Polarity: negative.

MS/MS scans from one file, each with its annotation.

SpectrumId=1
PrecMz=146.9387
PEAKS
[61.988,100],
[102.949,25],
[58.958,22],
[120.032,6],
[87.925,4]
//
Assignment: No annotation.

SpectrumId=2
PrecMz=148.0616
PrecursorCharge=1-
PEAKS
[70.030,100] = C3H4NO-,
[120.067,50] = C4H10NO3-,
[65.014,19],
[82.041,16],
[106.041,15],
[72.045,15] = C3H6NO-,
[88.040,9] = C3H6NO2-
//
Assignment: C5H10NO4-; most likely C5H11NO4 as [M-H]-. No structure assigned.
Ranked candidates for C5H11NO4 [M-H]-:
  N-[1,3-dihydroxy-2-(hydroxymethyl)propan-2-yl]formamide, O=CNC(CO)(CO)CO 49%
  N-(2,3,4-trihydroxybutyl)formamide, O=CNCC(O)C(O)CO 4%
  N-(1,3,4-trihydroxybutan-2-yl)formamide, O=CNC(CO)C(O)CO 4%
  something else 43%

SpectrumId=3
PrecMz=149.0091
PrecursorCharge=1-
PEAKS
[59.013,100] = C2H3O2-,
[87.008,12] = C3H3O3-,
[75.008,7] = C2H3O3-,
[149.008,7] = C4H5O6- (precursor),
[70.910,6],
[72.993,5] = C2HO3-
//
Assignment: C4H5O6- fits the precursor and fragments; [M-H]- of C4H6O6. Structure not assigned.

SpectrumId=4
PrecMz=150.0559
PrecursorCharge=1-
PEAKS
[150.056,100] = C8H8NO2- (precursor),
[107.038,81] = C6H5NO-•,
[108.045,10] = C6H6NO-
//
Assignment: C8H8NO2-; most likely C8H9NO2 as [M-H]-. No structure assigned.
Ranked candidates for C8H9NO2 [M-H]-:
  Acetaminophen, CC(=O)Nc1ccc(O)cc1 21%
  2-Acetamidophenol, CC(=O)Nc1ccccc1O 11%
  something else 68%

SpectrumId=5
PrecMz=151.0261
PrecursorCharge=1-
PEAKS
[151.026,100] = C5H3N4O2- (precursor),
[108.020,45] = C4H2N3O-
//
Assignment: C5H3N4O2-; most likely C5H4N4O2 as [M-H]-. No structure assigned.
Ranked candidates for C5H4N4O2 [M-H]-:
  Oxypurinol, O=c1nc2[nH][nH]cc-2c(=O)[nH]1 47%
  something else 53%

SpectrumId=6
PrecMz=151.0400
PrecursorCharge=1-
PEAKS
[151.040,100] = C8H7O3- (precursor),
[107.050,77] = C7H7O-,
[123.045,51] = C7H7O2-,
[93.034,16] = C6H5O-,
[133.029,12] = C8H5O2-
//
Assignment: C8H7O3-; most likely C8H8O3 as [M-H]-. No structure assigned.
Ranked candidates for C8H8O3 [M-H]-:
  O=C(c1ccccc1)C(O)O 14%
  2,3-dihydro-1-benzofuran-2,3-diol, OC1Oc2ccccc2C1O 6%
  3H-2-benzofuran-1,1-diol, OC1(O)OCc2ccccc21 5%
  something else 75%

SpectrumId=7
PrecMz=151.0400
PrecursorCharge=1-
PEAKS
[93.035,100] = C6H5O-,
[107.050,8] = C7H7O-,
[151.040,4] = C8H7O3- (precursor),
[136.016,4]
//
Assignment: C8H7O3-; most likely C8H8O3 as [M-H]-. No structure assigned.
Ranked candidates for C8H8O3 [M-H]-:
  Phenoxyacetic acid, O=C(O)COc1ccccc1 21%
  something else 79%

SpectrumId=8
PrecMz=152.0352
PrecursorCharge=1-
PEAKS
[124.040,100] = C6H6NO2-,
[96.046,70] = C5H6NO-,
[82.030,52] = C4H4NO-,
[68.014,51] = C3H2NO-,
[79.019,43] = C5H3O-,
[152.035,41] = C7H6NO3- (precursor),
[109.017,34] = C5H3NO2-•,
[66.034,14] = C4H4N-,
[94.030,12] = C5H4NO-,
[97.029,9] = C5H5O2-,
[80.050,9] = C5H6N-,
[122.025,8] = C6H4NO2-,
[69.034,8] = C4H5O-,
[83.014,8] = C4H3O2-,
[110.025,8] = C5H4NO2-,
[50.003,5] = C3N-
//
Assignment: C7H6NO3-; most likely C7H7NO3 as [M-H]-. No structure assigned.

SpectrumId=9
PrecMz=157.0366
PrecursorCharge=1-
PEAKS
[97.004,100] = C3HN2O2-,
[114.031,82] = C3H4N3O2-,
[72.009,22] = C2H2NO2-,
[114.056,14],
[70.090,13],
[96.970,10],
[71.025,8] = C2H3N2O-
//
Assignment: Best structure, with high confidence: Allantoin, NC(=O)NC1N=C(O)N=C1O (C4H6N4O3, [M-H]-). Likely class: Azoles.
Ranked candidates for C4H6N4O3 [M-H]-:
  Allantoin, NC(=O)NC1N=C(O)N=C1O 93%
  something else 7%

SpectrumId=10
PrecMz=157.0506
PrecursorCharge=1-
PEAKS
[113.061,100] = C6H9O2-,
[89.024,23] = C3H5O3-,
[68.958,15],
[69.941,6],
[116.948,6],
[59.013,4] = C2H3O2-
//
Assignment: C7H9O4-; most likely C7H10O4 as [M-H]-. No structure assigned.

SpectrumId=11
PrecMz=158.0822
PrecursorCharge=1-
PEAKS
[74.024,100] = C2H4NO2-,
[130.984,29],
[116.072,28] = C5H10NO2-,
[102.989,18],
[158.082,15] = C7H12NO3- (precursor),
[114.092,11] = C6H12NO-,
[115.076,10] = C6H11O2-,
[69.946,5]
//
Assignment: C7H12NO3-; most likely C7H13NO3 as [M-H]-. No structure assigned. Likely class: Carboxylic acids and derivatives.
Ranked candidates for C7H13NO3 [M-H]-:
  Gly-C5:0, CCCCC(=O)NCC(=O)O 17%
  2-methylbutyrylglycine, CCC(C)C(=O)NCC(=O)O 11%
  Isovalerylglycine, CC(C)CC(=O)NCC(=O)O 7%
  something else 65%

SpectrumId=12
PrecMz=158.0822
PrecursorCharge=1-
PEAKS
[115.076,100] = C6H11O2-,
[158.082,57] = C7H12NO3- (precursor),
[130.984,50],
[102.989,33],
[114.092,18] = C6H12NO-,
[86.994,7],
[99.937,5]
//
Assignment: C7H12NO3-; most likely C7H13NO3 as [M-H]-. No structure assigned.

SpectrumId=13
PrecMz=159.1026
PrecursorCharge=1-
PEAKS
[59.013,100] = C2H3O2-,
[130.984,43],
[115.076,29] = C6H11O2-,
[102.989,26],
[61.988,9],
[159.102,8] = C8H15O3- (precursor),
[69.886,8]
//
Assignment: Ion formula C8H15O3-; adduct and structure open.

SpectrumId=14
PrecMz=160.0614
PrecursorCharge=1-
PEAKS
[74.024,100] = C2H4NO2-,
[98.025,29] = C4H4NO2-,
[116.035,28] = C4H6NO3-,
[87.009,21],
[72.045,10] = C3H6NO-,
[70.029,9] = C3H4NO-,
[131.985,7],
[61.988,7],
[160.061,6] = C6H10NO4- (precursor)
//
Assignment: Level 3: C6H11NO4 | [M-H]- | CC(O)=NC(C(=O)O)C(C)O or isomer

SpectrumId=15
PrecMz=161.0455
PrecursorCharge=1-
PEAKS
[57.034,100] = C3H5O-,
[101.024,88] = C4H5O3-,
[99.045,77] = C5H7O2-,
[59.013,56] = C2H3O2-,
[115.920,22],
[161.045,19] = C6H9O5- (precursor),
[61.988,16],
[132.918,14],
[143.890,11],
[143.035,11],
[69.943,10],
[71.050,10],
[73.029,9] = C3H5O2-,
[104.986,9],
[125.873,7],
[117.056,5] = C5H9O3-,
[132.981,5]
//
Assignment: [M-H]- of C6H10O5. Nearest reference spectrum Meglutol, CC(O)(CC(=O)O)CC(=O)O; the fit is partial, so an isomer is as likely. Belongs to Lipids and lipid-like molecules / Fatty Acyls.

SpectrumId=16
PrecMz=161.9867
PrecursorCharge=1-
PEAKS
[82.030,100] = C4H4NO-,
[161.987,17] = C4H4NO4S- (precursor),
[115.921,13],
[125.873,13],
[77.965,5],
[61.988,5]
//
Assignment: C4H4NO4S-; most likely C4H5NO4S as [M-H]-. No structure assigned.
Ranked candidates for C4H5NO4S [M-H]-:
  Acesulfame, CC1=CC(=O)NS(=O)(=O)O1 21%
  something else 79%

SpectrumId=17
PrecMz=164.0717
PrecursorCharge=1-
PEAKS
[147.045,100] = C9H7O2-,
[164.072,58] = C9H10NO2- (precursor),
[72.009,35] = C2H2NO2-,
[96.969,11],
[122.036,7],
[69.082,6]
//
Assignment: Putatively Phenylalanine (C9H11NO2, [M-H]-): NC(Cc1ccccc1)C(=O)O. (Organic acids and derivatives / Carboxylic acids and derivatives)

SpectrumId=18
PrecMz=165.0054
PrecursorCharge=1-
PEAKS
[122.000,100] = C4N3O2-,
[165.005,33] = C5HN4O3- (precursor),
[96.970,18],
[123.008,9],
[78.959,8]
//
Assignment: C5HN4O3-; most likely C5H2N4O3 as [M-H]-. No structure assigned.
Ranked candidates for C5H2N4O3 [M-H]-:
  2,6-dihydroxy-7,9-dihydro-8H-purin-8-one, O=C1N=c2nc(O)nc(O)c2=N1 48%
  7aH-pyrazolo[4,3-d]pyrimidine-3,5,7-trione, O=C1N=C2C(=O)N=NC2C(=O)N1 3%
  something else 49%

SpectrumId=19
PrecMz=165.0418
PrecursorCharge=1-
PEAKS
[165.042,100] = C6H5N4O2- (precursor),
[122.036,13] = C5H4N3O-,
[96.969,8],
[148.048,6],
[150.018,6],
[96.960,3],
[140.047,2],
[72.009,2] = C2H2NO2-,
[78.959,1],
[136.932,1],
[94.041,1] = C4H4N3-
//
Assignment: C6H5N4O2-; most likely C6H6N4O2 as [M-H]-. No structure assigned. Likely class: Imidazopyrimidines.
Ranked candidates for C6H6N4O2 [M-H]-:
  7-methylxanthine, Cn1cnc2nc(O)nc(O)c21 22%
  3-Methylxanthine, Cn1c(=O)[nH]c(=O)c2[nH]cnc21 8%
  9-Methylxanthine, Cn1cnc2c(=O)[nH]c(=O)[nH]c21 6%
  3-methyl-7,9-dihydropurine-6,8-dione, Cn1cnc(=O)c2[nH]c(=O)[nH]c21 6%
  something else 58%

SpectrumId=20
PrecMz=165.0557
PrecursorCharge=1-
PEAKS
[147.045,100] = C9H7O2-,
[119.050,39] = C8H7O-,
[72.993,36] = C2HO3-,
[121.030,26],
[165.056,24] = C9H9O3- (precursor),
[96.970,13],
[103.055,5],
[136.932,4]
//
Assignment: C9H10O3, seen as [M-H]-. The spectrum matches 3-phenyllactic acid, O=C(O)C(O)Cc1ccccc1 (MSI level 2). A positional isomer or stereoisomer could give the same spectrum. Class: Phenylpropanoids and polyketides / Phenylpropanoic acids.

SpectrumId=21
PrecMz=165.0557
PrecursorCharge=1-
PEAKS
[59.013,100] = C2H3O2-,
[121.030,58] = C7H5O2-,
[96.969,32],
[78.959,11],
[136.932,9],
[96.960,8]
//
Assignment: Ion formula C9H9O3-; adduct and structure open.

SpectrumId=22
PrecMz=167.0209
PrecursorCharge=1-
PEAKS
[167.021,100] = C5H3N4O3- (precursor),
[124.015,66] = C4H2N3O2-,
[96.020,11] = C3H2N3O-,
[69.009,5] = C2HN2O-,
[125.019,3]
//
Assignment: [M-H]- of Uric acid (C5H4N4O3); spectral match. O=c1[nH]c(=O)c2[nH]c(=O)[nH]c2[nH]1. Compound class: Organoheterocyclic compounds > Imidazopyrimidines.

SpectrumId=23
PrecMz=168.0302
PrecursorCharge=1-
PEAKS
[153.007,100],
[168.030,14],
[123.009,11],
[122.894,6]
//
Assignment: Ion formula C7H6NO4-; adduct and structure open.

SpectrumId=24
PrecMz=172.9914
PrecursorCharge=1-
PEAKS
[93.034,100] = C6H5O-,
[172.991,45] = C6H5O4S- (precursor),
[79.957,13]
//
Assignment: Best structure, with high confidence: Phenylsulfate, O=S(=O)(O)Oc1ccccc1 (C6H6O4S, [M-H]-).
Ranked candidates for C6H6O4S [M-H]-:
  Phenylsulfate, O=S(=O)(O)Oc1ccccc1 91%
  something else 9%

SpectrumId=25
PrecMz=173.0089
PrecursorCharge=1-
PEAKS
[111.009,100] = C5H3O3-,
[85.029,13] = C4H5O2-,
[154.947,7],
[67.019,6] = C4H3O-
//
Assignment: Ion formula C6H5O6-; adduct and structure open. Likely class: Carboxylic acids and derivatives.
